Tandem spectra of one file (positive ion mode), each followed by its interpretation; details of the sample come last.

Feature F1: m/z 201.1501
m/z:57.0350 int:22 assignment:C3H5O+
m/z:67.0558 int:16 assignment:C5H7+
m/z:69.0714 int:3
m/z:81.0715 int:47 assignment:C6H9+
m/z:83.0871 int:4
m/z:93.0715 int:3
m/z:95.0871 int:6 assignment:C7H11+
m/z:107.0871 int:3
m/z:109.0663 int:3
m/z:109.1028 int:6 assignment:C8H13+ (loss of C3H8O3)
m/z:123.1184 int:100 assignment:C9H15+ (loss of C2H6O3)
m/z:124.1217 int:7
m/z:133.1027 int:8
m/z:137.0613 int:4
m/z:141.1289 int:3
m/z:151.1134 int:8 assignment:C10H15O+ (loss of CH6O2)
m/z:159.1184 int:3
m/z:160.0770 int:3
m/z:169.1241 int:7 assignment:C10H17O2+ (loss of CH4O)
m/z:173.0980 int:3
m/z:187.1349 int:8 assignment:C10H19O3+ (loss of CH2)
m/z:201.1488 int:6 assignment:precursor
Annotation?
Likely formula C11H20O3 ([M+H]+, ion C11H21O3+). Confidence 0.97. Elutes at 10.2 min.

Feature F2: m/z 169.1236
m/z:55.0557 int:4
m/z:57.0350 int:31 assignment:C3H5O+
m/z:57.0714 int:3
m/z:67.0558 int:39 assignment:C5H7+
m/z:69.0714 int:4
m/z:79.0558 int:3
m/z:81.0715 int:90 assignment:C6H9+ (loss of C4H8O2)
m/z:82.0748 int:5
m/z:83.0871 int:3
m/z:85.0664 int:3
m/z:93.0714 int:4
m/z:95.0871 int:9 assignment:C7H11+ (loss of C3H6O2)
m/z:97.0664 int:3
m/z:109.0664 int:10 assignment:C7H9O+ (loss of C3H8O)
m/z:109.1027 int:7 assignment:C8H13+ (loss of C2H4O2)
m/z:123.0823 int:3
m/z:123.1183 int:100 assignment:C9H15+ (loss of CH2O2)
m/z:124.1217 int:9
m/z:133.1026 int:5
m/z:141.1288 int:2
m/z:151.1133 int:8 assignment:C10H15O+ (loss of H2O)
m/z:169.1240 int:14 assignment:precursor
Which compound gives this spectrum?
The ion is C10H17O2+. Confidence 1.00. Elutes at 10.2 min.

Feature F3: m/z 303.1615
m/z:69.0714 int:26 assignment:C5H9+
m/z:81.0715 int:38 assignment:C6H9+
m/z:93.0715 int:30 assignment:C7H9+
m/z:95.0871 int:46 assignment:C7H11+
m/z:105.0715 int:28 assignment:C8H9+
m/z:107.0871 int:37 assignment:C8H11+
m/z:109.1027 int:39 assignment:C8H13+
m/z:113.0613 int:76 assignment:C6H9O2+
m/z:119.0871 int:35 assignment:C9H11+
m/z:121.1027 int:33
m/z:123.0820 int:26
m/z:133.1027 int:35
m/z:137.0977 int:31 assignment:C9H13O+
m/z:157.1028 int:24 assignment:C12H13+
m/z:159.1186 int:29 assignment:C12H15+
m/z:187.1138 int:23 assignment:C13H15O+
m/z:221.1556 int:26 assignment:C14H21O2+ (loss of C4H2O2)
m/z:243.1402 int:51 assignment:C16H19O2+ (loss of C2H4O2)
m/z:257.1570 int:28 assignment:C17H21O2+ (loss of CH2O2)
m/z:285.1519 int:32 assignment:C18H21O3+ (loss of H2O)
m/z:285.1875 int:34
m/z:303.1621 int:100 assignment:precursor
Which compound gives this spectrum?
The ion is C18H23O4+. Confidence 0.99. Elutes at 10.2 min.

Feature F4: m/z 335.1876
m/z:69.0715 int:41 assignment:C5H9+
m/z:81.0715 int:41 assignment:C6H9+
m/z:93.0715 int:45 assignment:C7H9+
m/z:95.0508 int:38 assignment:C6H7O+
m/z:95.0872 int:53 assignment:C7H11+
m/z:107.0871 int:44 assignment:C8H11+
m/z:109.0664 int:34 assignment:C7H9O+
m/z:109.1027 int:34 assignment:C8H13+
m/z:111.0820 int:58 assignment:C7H11O+
m/z:119.0871 int:44 assignment:C9H11+
m/z:121.1028 int:39
m/z:123.0820 int:31
m/z:133.1028 int:38
m/z:139.0769 int:100 assignment:C8H11O2+
m/z:145.1028 int:33
m/z:159.1188 int:32 assignment:C12H15+
m/z:243.1407 int:36 assignment:C16H19O2+ (loss of C3H8O3)
m/z:257.1567 int:38 assignment:C17H21O2+ (loss of C2H6O3)
m/z:275.1669 int:31 assignment:C17H23O3+ (loss of C2H4O2)
m/z:303.1620 int:37 assignment:C18H23O4+ (loss of CH4O)
m/z:317.1781 int:36 assignment:C19H25O4+ (loss of H2O)
m/z:335.1877 int:87 assignment:precursor
Best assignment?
The ion is C19H27O5+. Confidence 0.99. Elutes at 10.2 min.

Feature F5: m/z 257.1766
m/z:69.0714 int:5 assignment:C5H9+
m/z:81.0715 int:8 assignment:C6H9+
m/z:83.0871 int:4 assignment:C6H11+
m/z:95.0871 int:8 assignment:C7H11+
m/z:105.0714 int:6 assignment:C8H9+
m/z:107.0871 int:4
m/z:119.0871 int:11 assignment:C9H11+
m/z:121.1027 int:5
m/z:123.0819 int:10
m/z:133.1027 int:8
m/z:145.1027 int:4
m/z:147.1183 int:7 assignment:C11H15+
m/z:161.1342 int:47 assignment:C12H17+ (loss of C2H8O4)
m/z:162.1376 int:4
m/z:171.1186 int:7 assignment:C13H15+ (loss of CH10O4)
m/z:179.1449 int:27 assignment:C12H19O+ (loss of C2H6O3)
m/z:189.1293 int:19 assignment:C13H17O+ (loss of CH8O3)
m/z:207.1401 int:100 assignment:C13H19O2+ (loss of CH6O2)
m/z:208.1433 int:9
m/z:225.1506 int:17 assignment:C13H21O3+ (loss of CH4O)
m/z:239.1663 int:9 assignment:C14H23O3+ (loss of H2O)
m/z:243.1614 int:16 assignment:C13H23O4+ (loss of CH2)
What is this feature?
Likely formula C14H24O4 ([M+H]+, ion C14H25O4+). Confidence 0.97. Elutes at 10.3 min.

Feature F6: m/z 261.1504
m/z:81.0716 int:18 assignment:C6H9+
m/z:95.0872 int:18 assignment:C7H11+
m/z:105.0715 int:16 assignment:C8H9+
m/z:119.0872 int:21 assignment:C9H11+
m/z:131.0871 int:18 assignment:C10H11+
m/z:133.1028 int:19
m/z:145.1029 int:26
m/z:147.1185 int:22 assignment:C11H15+
m/z:157.1030 int:15 assignment:C12H13+
m/z:159.0824 int:18 assignment:C11H11O+
m/z:159.1187 int:27 assignment:C12H15+
m/z:173.0981 int:20 assignment:C12H13O+ (loss of C4H8O2)
m/z:173.1344 int:21 assignment:C13H17+ (loss of C3H4O3)
m/z:187.1140 int:34 assignment:C13H15O+ (loss of C3H6O2)
m/z:187.1500 int:15 assignment:C14H19+ (loss of C2H2O3)
m/z:201.0931 int:29 assignment:C13H13O2+ (loss of C3H8O)
m/z:201.1297 int:47 assignment:C14H17O+ (loss of C2H4O2)
m/z:215.1456 int:21 assignment:C15H19O+ (loss of CH2O2)
m/z:229.1248 int:18 assignment:C15H17O2+ (loss of CH4O)
m/z:229.1462 int:25
m/z:243.1406 int:27 assignment:C16H19O2+ (loss of H2O)
m/z:261.1516 int:100 assignment:precursor
Which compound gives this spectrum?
The ion is C16H21O3+. Confidence 1.00. Elutes at 10.3 min.

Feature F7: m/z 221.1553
m/z:81.0715 int:24 assignment:C6H9+
m/z:93.0715 int:40 assignment:C7H9+
m/z:95.0872 int:30 assignment:C7H11+
m/z:105.0715 int:38 assignment:C8H9+
m/z:107.0871 int:31 assignment:C8H11+
m/z:119.0871 int:59 assignment:C9H11+
m/z:121.1028 int:34
m/z:123.0820 int:32
m/z:133.1027 int:54
m/z:137.0977 int:22 assignment:C9H13O+ (loss of C5H8O)
m/z:147.0822 int:23 assignment:C10H11O+ (loss of C4H10O)
m/z:147.1184 int:59 assignment:C11H15+ (loss of C3H6O2)
m/z:161.0979 int:73 assignment:C11H13O+ (loss of C3H8O)
m/z:161.1342 int:53 assignment:C12H17+ (loss of C2H4O2)
m/z:163.1135 int:25 assignment:C11H15O+ (loss of C3H6O)
m/z:175.1139 int:21 assignment:C12H15O+ (loss of C2H6O)
m/z:175.1501 int:36 assignment:C13H19+ (loss of CH2O2)
m/z:179.1086 int:38 assignment:C11H15O2+ (loss of C3H6)
m/z:189.0930 int:24
m/z:203.1089 int:23
m/z:203.1453 int:31 assignment:C14H19O+ (loss of H2O)
m/z:221.1555 int:100 assignment:precursor
Identity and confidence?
The ion is C14H21O2+. Confidence 1.00. Elutes at 10.3 min.

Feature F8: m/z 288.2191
m/z:57.0714 int:12 assignment:C4H9+
m/z:69.0715 int:9 assignment:C5H9+
m/z:70.0668 int:10
m/z:71.0872 int:9 assignment:C5H11+
m/z:81.0715 int:17 assignment:C6H9+
m/z:88.0773 int:27
m/z:95.0872 int:15 assignment:C7H11+
m/z:106.0879 int:43
m/z:119.0871 int:9 assignment:C9H11+
m/z:121.1028 int:13
m/z:133.1027 int:9
m/z:135.1184 int:14 assignment:C10H15+
m/z:159.1186 int:14 assignment:C12H15+
m/z:161.1342 int:11 assignment:C12H17+
m/z:175.1501 int:11 assignment:C13H19+
m/z:177.1294 int:19 assignment:C12H17O+
m/z:207.1402 int:10 assignment:C13H19O2+ (loss of C2H11NO2)
m/z:209.1558 int:10 assignment:C13H21O2+ (loss of C2H9NO2)
m/z:211.1714 int:46 assignment:C13H23O2+ (loss of C2H7NO2)
m/z:239.1667 int:100 assignment:C14H23O3+ (loss of CH7NO)
m/z:240.1701 int:11
m/z:270.2819 int:10
Best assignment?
The ion is C15H30NO4+. Confidence 1.00. Elutes at 10.3 min.

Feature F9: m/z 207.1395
m/z:67.0558 int:10 assignment:C5H7+
m/z:81.0715 int:19 assignment:C6H9+
m/z:91.0558 int:17 assignment:C7H7+
m/z:93.0715 int:16 assignment:C7H9+
m/z:95.0872 int:21 assignment:C7H11+
m/z:105.0715 int:27 assignment:C8H9+
m/z:107.0871 int:13 assignment:C8H11+
m/z:109.0664 int:13 assignment:C7H9O+ (loss of C6H10O)
m/z:109.1028 int:11 assignment:C8H13+ (loss of C5H6O2)
m/z:119.0871 int:44 assignment:C9H11+ (loss of C4H8O2)
m/z:121.1028 int:12
m/z:123.0820 int:33
m/z:133.1027 int:31
m/z:145.1028 int:10
m/z:147.0821 int:22 assignment:C10H11O+ (loss of C3H8O)
m/z:147.1185 int:25 assignment:C11H15+ (loss of C2H4O2)
m/z:161.1342 int:88 assignment:C12H17+ (loss of CH2O2)
m/z:171.1186 int:14 assignment:C13H15+ (loss of 2 H2O)
m/z:179.1450 int:38 assignment:C12H19O+ (loss of CO)
m/z:189.0934 int:10
m/z:189.1294 int:33 assignment:C13H17O+ (loss of H2O)
m/z:207.1402 int:100 assignment:precursor
Identity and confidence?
The ion is C13H19O2+. Confidence 1.00. Elutes at 10.3 min.

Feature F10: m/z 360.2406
m/z:69.0715 int:8 assignment:C5H9+
m/z:81.0715 int:10 assignment:C6H9+
m/z:93.0714 int:9 assignment:C7H9+
m/z:95.0872 int:12 assignment:C7H11+
m/z:107.0871 int:10 assignment:C8H11+
m/z:109.1028 int:11 assignment:C8H13+
m/z:111.0820 int:8 assignment:C7H11O+
m/z:119.0871 int:10 assignment:C9H11+
m/z:121.0663 int:7 assignment:C8H9O+
m/z:121.1028 int:9
m/z:133.1027 int:9
m/z:163.0770 int:11 assignment:C10H11O2+
m/z:197.1347 int:9 assignment:C15H17+
m/z:215.1454 int:19 assignment:C15H19O+
m/z:233.1560 int:23 assignment:C15H21O2+
m/z:243.1406 int:11 assignment:C16H19O2+
m/z:251.1666 int:35 assignment:C15H23O3+
m/z:261.1512 int:40 assignment:C16H21O3+ (loss of C2H13NO3)
m/z:265.1832 int:11 assignment:C16H25O3+ (loss of C2H9NO3)
m/z:279.1620 int:100 assignment:C16H23O4+ (loss of C2H11NO2)
m/z:280.1652 int:13
m/z:293.1779 int:36 assignment:C17H25O4+ (loss of CH9NO2)
Annotation?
Likely formula C18H30O6 ([M+NH4]+, ion C18H34NO6+). Confidence 0.97. Elutes at 10.3 min.

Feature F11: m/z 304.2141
m/z:67.0558 int:11 assignment:C5H7+
m/z:81.0715 int:25 assignment:C6H9+
m/z:91.0558 int:11 assignment:C7H7+
m/z:93.0714 int:10 assignment:C7H9+
m/z:95.0871 int:18 assignment:C7H11+
m/z:111.0456 int:9 assignment:C6H7O2+
m/z:125.0613 int:14 assignment:C7H9O2+
m/z:133.1027 int:10
m/z:135.1183 int:20 assignment:C10H15+
m/z:139.0769 int:9 assignment:C8H11O2+
m/z:149.1341 int:13 assignment:C11H17+
m/z:159.1185 int:46 assignment:C12H15+
m/z:161.1342 int:7 assignment:C12H17+
m/z:177.1293 int:98 assignment:C12H17O+
m/z:178.1326 int:10
m/z:179.1449 int:10 assignment:C12H19O+
m/z:205.1245 int:16 assignment:C13H17O2+ (loss of C2H13NO3)
m/z:209.1558 int:100 assignment:C13H21O2+ (loss of C2H9NO3)
m/z:210.1591 int:10
m/z:223.1350 int:20 assignment:C13H19O3+ (loss of C2H11NO2)
m/z:237.1509 int:8 assignment:C14H21O3+ (loss of CH9NO2)
m/z:255.1616 int:27 assignment:C14H23O4+ (loss of CH7NO)
Identity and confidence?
Likely formula C15H26O5 ([M+NH4]+, ion C15H30NO5+). Confidence 0.98. Elutes at 10.3 min.

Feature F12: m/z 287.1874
m/z:67.0558 int:26 assignment:C5H7+
m/z:69.0715 int:19 assignment:C5H9+
m/z:81.0715 int:52 assignment:C6H9+
m/z:83.0871 int:15 assignment:C6H11+
m/z:93.0714 int:23 assignment:C7H9+
m/z:95.0871 int:46 assignment:C7H11+
m/z:106.0878 int:15
m/z:109.1027 int:22 assignment:C8H13+
m/z:111.0456 int:14 assignment:C6H7O2+
m/z:121.1027 int:24
m/z:125.0612 int:16 assignment:C7H9O2+
m/z:133.1027 int:16
m/z:135.1183 int:43 assignment:C10H15+
m/z:149.1341 int:22 assignment:C11H17+
m/z:159.1185 int:58 assignment:C12H15+
m/z:177.1293 int:100 assignment:C12H17O+
m/z:205.1244 int:14 assignment:C13H17O2+ (loss of C2H10O3)
m/z:209.1557 int:53 assignment:C13H21O2+ (loss of C2H6O3)
m/z:211.1713 int:40 assignment:C13H23O2+ (loss of C2H4O3)
m/z:239.1665 int:80 assignment:C14H23O3+ (loss of CH4O2)
m/z:254.2139 int:60
m/z:255.2177 int:26
Identity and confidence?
Likely formula C15H26O5 ([M+H]+, ion C15H27O5+). Confidence 0.97. Elutes at 10.3 min.

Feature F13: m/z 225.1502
m/z:57.0714 int:17 assignment:C4H9+
m/z:69.0715 int:25 assignment:C5H9+
m/z:81.0715 int:33 assignment:C6H9+
m/z:83.0871 int:23 assignment:C6H11+
m/z:95.0871 int:40 assignment:C7H11+
m/z:97.0664 int:17 assignment:C6H9O+
m/z:105.0714 int:21 assignment:C8H9+
m/z:109.0664 int:17 assignment:C7H9O+
m/z:109.1027 int:27 assignment:C8H13+
m/z:119.0871 int:29 assignment:C9H11+
m/z:123.0819 int:33
m/z:133.1026 int:22
m/z:147.1184 int:63 assignment:C11H15+ (loss of C2H6O3)
m/z:151.1133 int:25 assignment:C10H15O+ (loss of C3H6O2)
m/z:161.1342 int:44 assignment:C12H17+ (loss of CH2O2 + H2O)
m/z:165.1292 int:45 assignment:C11H17O+ (loss of C2H4O2)
m/z:167.1449 int:41 assignment:C11H19O+ (loss of C2H2O2)
m/z:179.1450 int:24 assignment:C12H19O+ (loss of CH2O2)
m/z:189.1294 int:18 assignment:C13H17O+ (loss of 2 H2O)
m/z:193.1243 int:53 assignment:C12H17O2+ (loss of CH4O)
m/z:207.1401 int:100 assignment:C13H19O2+ (loss of H2O)
m/z:225.1494 int:36 assignment:precursor
Annotation?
The ion is C13H21O3+. Confidence 1.00. Elutes at 10.3 min.

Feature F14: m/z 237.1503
m/z:67.0559 int:34 assignment:C5H7+
m/z:69.0715 int:34 assignment:C5H9+
m/z:81.0715 int:69 assignment:C6H9+
m/z:83.0871 int:33 assignment:C6H11+
m/z:93.0715 int:49 assignment:C7H9+
m/z:95.0872 int:65 assignment:C7H11+
m/z:97.0664 int:26 assignment:C6H9O+
m/z:107.0872 int:52 assignment:C8H11+
m/z:109.1028 int:43 assignment:C8H13+
m/z:121.1027 int:56
m/z:131.0871 int:26 assignment:C10H11+
m/z:133.1027 int:27
m/z:135.1184 int:61 assignment:C10H15+
m/z:149.1342 int:31 assignment:C11H17+ (loss of C3H4O3)
m/z:159.1186 int:96 assignment:C12H15+ (loss of C2H6O3)
m/z:163.1135 int:33 assignment:C11H15O+ (loss of C3H6O2)
m/z:163.1499 int:33 assignment:C12H19+ (loss of C2H2O3)
m/z:177.0931 int:31 assignment:C11H13O2+ (loss of C3H8O)
m/z:177.1293 int:100 assignment:C12H17O+ (loss of C2H4O2)
m/z:205.1245 int:90 assignment:C13H17O2+ (loss of CH4O)
m/z:219.1405 int:30 assignment:C14H19O2+ (loss of H2O)
m/z:237.1512 int:68 assignment:precursor
Annotation?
The ion is C14H21O3+. Confidence 1.00. Elutes at 10.3 min.

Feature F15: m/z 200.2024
m/z:57.0351 int:2 assignment:C3H5O+
m/z:57.0714 int:8 assignment:C4H9+
m/z:67.0558 int:10 assignment:C5H7+
m/z:69.0715 int:2 assignment:C5H9+
m/z:71.0871 int:4 assignment:C5H11+
m/z:74.0616 int:5 assignment:C3H8NO+
m/z:81.0715 int:21 assignment:C6H9+
m/z:83.0871 int:2 assignment:C6H11+
m/z:85.0664 int:2 assignment:C5H9O+
m/z:88.0773 int:19 assignment:C4H10NO+
m/z:95.0871 int:3 assignment:C7H11+
m/z:102.0929 int:11 assignment:C5H12NO+ (loss of C7H14)
m/z:107.0870 int:2 assignment:C8H11+ (loss of C4H15NO)
m/z:109.1028 int:2 assignment:C8H13+ (loss of C4H13NO)
m/z:116.1085 int:3 assignment:C6H14NO+ (loss of C6H12)
m/z:123.1183 int:33 assignment:C9H15+ (loss of C3H11NO)
m/z:133.1027 int:3
m/z:141.1289 int:2 assignment:C9H17O+ (loss of C3H9N)
m/z:151.1133 int:3
m/z:169.1241 int:2
m/z:183.0824 int:2
m/z:200.2029 int:100 assignment:precursor
What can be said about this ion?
Likely formula C12H25NO ([M+H]+, ion C12H26NO+). Confidence 0.94. Elutes at 10.4 min.

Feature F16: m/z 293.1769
m/z:69.0715 int:10 assignment:C5H9+
m/z:81.0715 int:16 assignment:C6H9+
m/z:89.0613 int:12
m/z:95.0872 int:21 assignment:C7H11+
m/z:107.0872 int:13 assignment:C8H11+
m/z:109.1028 int:18 assignment:C8H13+
m/z:119.0870 int:13 assignment:C9H11+
m/z:121.1027 int:15
m/z:123.0820 int:12
m/z:123.1184 int:17 assignment:C9H15+
m/z:133.1027 int:10
m/z:145.1028 int:12
m/z:149.0614 int:20 assignment:C9H9O2+
m/z:159.1186 int:11 assignment:C12H15+
m/z:173.0980 int:12 assignment:C12H13O+
m/z:173.1344 int:10 assignment:C13H17+
m/z:215.1452 int:16 assignment:C15H19O+ (loss of C2H6O3)
m/z:233.1559 int:29 assignment:C15H21O2+ (loss of C2H4O2)
m/z:243.1407 int:11 assignment:C16H19O2+ (loss of CH6O2)
m/z:261.1513 int:100 assignment:C16H21O3+ (loss of CH4O)
m/z:275.2036 int:25
m/z:293.1766 int:55 assignment:precursor
What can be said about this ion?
The ion is C17H25O4+. Confidence 1.00. Elutes at 10.4 min.

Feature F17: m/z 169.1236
m/z:55.0558 int:3
m/z:57.0351 int:3
m/z:57.0714 int:5 assignment:C4H9+
m/z:67.0558 int:57 assignment:C5H7+
m/z:68.0592 int:3
m/z:69.0715 int:2
m/z:71.0508 int:4 assignment:C4H7O+ (loss of C6H10O)
m/z:79.0558 int:3
m/z:81.0715 int:100 assignment:C6H9+ (loss of C4H8O2)
m/z:82.0748 int:6
m/z:85.0664 int:5 assignment:C5H9O+ (loss of C5H8O)
m/z:91.0558 int:3
m/z:95.0871 int:6 assignment:C7H11+ (loss of C3H6O2)
m/z:109.0664 int:6 assignment:C7H9O+ (loss of C3H8O)
m/z:109.1028 int:5 assignment:C8H13+ (loss of C2H4O2)
m/z:123.0824 int:2
m/z:123.1184 int:82 assignment:C9H15+ (loss of CH2O2)
m/z:124.1216 int:8
m/z:133.1027 int:5
m/z:141.1289 int:6 assignment:C9H17O+ (loss of CO)
m/z:151.1134 int:6 assignment:C10H15O+ (loss of H2O)
m/z:169.1240 int:8 assignment:precursor
What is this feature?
The ion is C10H17O2+. Confidence 1.00. Elutes at 10.4 min.

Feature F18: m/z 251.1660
m/z:81.0715 int:41 assignment:C6H9+
m/z:93.0715 int:34 assignment:C7H9+
m/z:95.0871 int:58 assignment:C7H11+
m/z:107.0871 int:49 assignment:C8H11+
m/z:109.1027 int:49 assignment:C8H13+
m/z:121.1027 int:52
m/z:131.0871 int:42 assignment:C10H11+
m/z:133.1027 int:39
m/z:135.0819 int:34
m/z:135.1183 int:35 assignment:C10H15+
m/z:145.1028 int:37
m/z:149.0977 int:38 assignment:C10H13O+
m/z:173.0980 int:46
m/z:173.1345 int:35 assignment:C13H17+ (loss of C2H6O3)
m/z:177.0930 int:38 assignment:C11H13O2+ (loss of C4H10O)
m/z:191.1084 int:74 assignment:C12H15O2+ (loss of C3H8O)
m/z:191.1449 int:60 assignment:C13H19O+ (loss of C2H4O2)
m/z:201.0931 int:32
m/z:219.1039 int:57
m/z:219.1395 int:49
m/z:233.1562 int:38 assignment:C15H21O2+ (loss of H2O)
m/z:251.1671 int:100 assignment:precursor
Which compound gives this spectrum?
Level 3: related to the [M+H-H2O]+ ion of 2-Methyl-6-methylidene-9-propan-2-yl-11-oxatricyclo[6.2.1.01,5]undecan-8-ol, C=C1CC2(O)OC3(CC2C(C)C)C(C)CCC13, with +O2 (+31.9898 Da). Ion formula C15H23O3+. The link is tentative. Elutes at 10.4 min.

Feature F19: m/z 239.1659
m/z:69.0715 int:19 assignment:C5H9+
m/z:81.0715 int:38 assignment:C6H9+
m/z:93.0715 int:27 assignment:C7H9+
m/z:95.0507 int:58 assignment:C6H7O+
m/z:95.0871 int:39 assignment:C7H11+
m/z:97.0664 int:29 assignment:C6H9O+
m/z:105.0714 int:22 assignment:C8H9+
m/z:107.0871 int:19 assignment:C8H11+
m/z:109.1027 int:19 assignment:C8H13+
m/z:119.0871 int:29 assignment:C9H11+
m/z:121.1027 int:26
m/z:123.0820 int:24
m/z:133.1026 int:21
m/z:147.1184 int:19 assignment:C11H15+ (loss of C3H8O3)
m/z:161.1342 int:40 assignment:C12H17+ (loss of C2H6O3)
m/z:165.1292 int:25 assignment:C11H17O+ (loss of C3H6O2)
m/z:179.1449 int:45 assignment:C12H19O+ (loss of C2H4O2)
m/z:189.1293 int:22 assignment:C13H17O+ (loss of CH6O2)
m/z:207.1401 int:87 assignment:C13H19O2+ (loss of CH4O)
m/z:211.1713 int:25
m/z:221.1558 int:70 assignment:C14H21O2+ (loss of H2O)
m/z:239.1664 int:100 assignment:precursor
What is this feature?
Level 3: related to the [M+H]+ ion of Methyl jasmonate, CCC=CCC1C(=O)CCC1CC(=O)OC, with +CH2 (+14.0157 Da). Ion C14H23O3+, neutral C14H22O3. The formula is firmer than the structure. Elutes at 10.4 min.

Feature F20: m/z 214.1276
m/z:55.0557 int:2
m/z:57.0714 int:24 assignment:C4H9+
m/z:69.0715 int:3
m/z:71.0871 int:24 assignment:C5H11+
m/z:81.0715 int:4
m/z:83.0872 int:4 assignment:C6H11+
m/z:93.0715 int:2
m/z:95.0871 int:4
m/z:97.1028 int:3
m/z:102.0024 int:100 assignment:C3H4NOS+
m/z:107.0871 int:4
m/z:121.1027 int:3
m/z:131.9312 int:3
m/z:135.1183 int:2
m/z:149.9421 int:11
m/z:163.1498 int:3
m/z:214.1281 int:40 assignment:precursor
Best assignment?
Octhilinone, CCCCCCCCn1sccc1=O; C11H19NOS, [M+H]+. No standard was run. Confidence 0.93. Elutes at 10.4 min.
Chance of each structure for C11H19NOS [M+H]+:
  Octhilinone, CCCCCCCCn1sccc1=O: 93%
  not listed: 7%

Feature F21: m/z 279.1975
m/z:57.0715 int:19 assignment:C4H9+
m/z:67.0558 int:8 assignment:C5H7+
m/z:69.0715 int:10 assignment:C5H9+
m/z:81.0715 int:15 assignment:C6H9+
m/z:93.0715 int:8 assignment:C7H9+
m/z:95.0872 int:16 assignment:C7H11+
m/z:97.0664 int:12 assignment:C6H9O+
m/z:107.0871 int:9 assignment:C8H11+
m/z:109.1028 int:13 assignment:C8H13+
m/z:119.0871 int:9 assignment:C9H11+
m/z:121.1027 int:12
m/z:133.1027 int:8
m/z:149.0250 int:18
m/z:149.0977 int:9 assignment:C10H13O+
m/z:159.1186 int:8 assignment:C12H15+
m/z:163.1135 int:8 assignment:C11H15O+
m/z:201.1296 int:9 assignment:C14H17O+ (loss of C3H10O2)
m/z:219.1405 int:11 assignment:C14H19O2+ (loss of C3H8O)
m/z:247.1362 int:8
m/z:251.1669 int:12 assignment:C15H23O3+ (loss of C2H4)
m/z:261.1516 int:10
m/z:279.1985 int:100 assignment:precursor
Best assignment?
The ion is C17H27O3+. Confidence 1.00. Elutes at 10.4 min.

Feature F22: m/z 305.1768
m/z:81.0715 int:29 assignment:C6H9+
m/z:91.0558 int:25 assignment:C7H7+
m/z:93.0715 int:18 assignment:C7H9+
m/z:95.0871 int:25 assignment:C7H11+
m/z:109.1028 int:18 assignment:C8H13+
m/z:115.0406 int:28 assignment:C5H7O3+
m/z:125.0977 int:19 assignment:C8H13O+
m/z:133.1028 int:17
m/z:135.1183 int:23 assignment:C10H15+
m/z:153.1291 int:38 assignment:C10H17O+
m/z:159.1186 int:42 assignment:C12H15+
m/z:177.1294 int:69 assignment:C12H17O+
m/z:178.1327 int:22
m/z:205.1246 int:39 assignment:C13H17O2+
m/z:209.1557 int:57 assignment:C13H21O2+ (loss of C5H4O2)
m/z:210.1590 int:20
m/z:223.1350 int:50 assignment:C13H19O3+ (loss of C5H6O)
m/z:241.1456 int:100 assignment:C13H21O4+ (loss of C5H4)
m/z:242.1493 int:36
m/z:255.1617 int:42 assignment:C14H23O4+ (loss of C4H2)
m/z:256.1651 int:17
m/z:305.1784 int:27 assignment:precursor
What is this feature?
The ion is C18H25O4+. Confidence 0.99. Elutes at 10.5 min.

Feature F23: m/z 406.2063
m/z:81.0715 int:5 assignment:C6H9+
m/z:93.0715 int:4
m/z:94.0667 int:12 assignment:C6H8N+
m/z:95.0872 int:5 assignment:C7H11+
m/z:107.0872 int:5 assignment:C8H11+
m/z:109.0664 int:5
m/z:109.1028 int:4 assignment:C8H13+
m/z:119.0619 int:13 assignment:C7H7N2+
m/z:119.0871 int:6 assignment:C9H11+
m/z:121.1028 int:4
m/z:123.0820 int:5
m/z:133.1029 int:4
m/z:137.0613 int:6
m/z:137.0977 int:5
m/z:151.0770 int:9
m/z:165.0928 int:6
m/z:183.1036 int:4
m/z:195.0936 int:14 assignment:C13H11N2+
m/z:212.1205 int:100 assignment:C13H14N3+
m/z:213.1244 int:10
m/z:313.1482 int:9 assignment:C20H17N4+ (loss of C6H7N)
m/z:406.2065 int:27 assignment:precursor
What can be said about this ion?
The ion is C26H24N5+. Confidence 0.91. Elutes at 10.5 min.

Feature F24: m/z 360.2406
m/z:81.0715 int:23 assignment:C6H9+
m/z:91.0558 int:12 assignment:C7H7+
m/z:95.0871 int:23 assignment:C7H11+
m/z:107.0872 int:13 assignment:C8H11+
m/z:109.1028 int:18 assignment:C8H13+
m/z:119.0871 int:14 assignment:C9H11+
m/z:121.1028 int:14
m/z:123.0820 int:12
m/z:133.1027 int:14
m/z:135.1184 int:11 assignment:C10H15+
m/z:219.1400 int:12
m/z:223.1705 int:11
m/z:233.1561 int:13 assignment:C15H21O2+
m/z:251.1668 int:83 assignment:C15H23O3+
m/z:261.1512 int:86 assignment:C16H21O3+ (loss of C2H13NO3)
m/z:262.1548 int:11
m/z:275.2037 int:11
m/z:279.1621 int:100 assignment:C16H23O4+ (loss of C2H11NO2)
m/z:279.2330 int:10
m/z:280.1656 int:12
m/z:293.1778 int:52 assignment:C17H25O4+ (loss of CH9NO2)
m/z:293.2138 int:20
Which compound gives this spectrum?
Likely formula C18H30O6 ([M+NH4]+, ion C18H34NO6+). Confidence 0.99. Elutes at 10.5 min.

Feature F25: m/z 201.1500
m/z:55.0558 int:20 assignment:C4H7+
m/z:57.0714 int:40 assignment:C4H9+
m/z:67.0558 int:18 assignment:C5H7+
m/z:69.0715 int:17 assignment:C5H9+
m/z:71.0508 int:23 assignment:C4H7O+
m/z:71.0872 int:19 assignment:C5H11+
m/z:73.0664 int:17 assignment:C4H9O+
m/z:74.0617 int:23
m/z:81.0715 int:100 assignment:C6H9+
m/z:83.0872 int:45 assignment:C6H11+
m/z:88.0773 int:87
m/z:95.0871 int:88 assignment:C7H11+
m/z:97.1028 int:30 assignment:C7H13+
m/z:102.0930 int:51
m/z:105.0715 int:14 assignment:C8H9+ (loss of C3H12O3)
m/z:107.0871 int:33 assignment:C8H11+ (loss of C3H10O3)
m/z:116.1085 int:17
m/z:123.1184 int:16 assignment:C9H15+ (loss of C2H6O3)
m/z:137.1340 int:73 assignment:C10H17+ (loss of CH2O2 + H2O)
m/z:141.1289 int:37 assignment:C9H17O+ (loss of C2H4O2)
m/z:147.1184 int:39 assignment:C11H15+ (loss of 3 H2O)
m/z:201.1501 int:51 assignment:precursor
Identity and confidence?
Likely formula C11H20O3 ([M+H]+, ion C11H21O3+). Confidence 0.97. Elutes at 10.5 min.

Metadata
Listed for the study as a whole: Synechococcus, environmental samples
MS platform: Q Exactive
This injection: method: Pos mode, MS2; material: marine DOM
Study: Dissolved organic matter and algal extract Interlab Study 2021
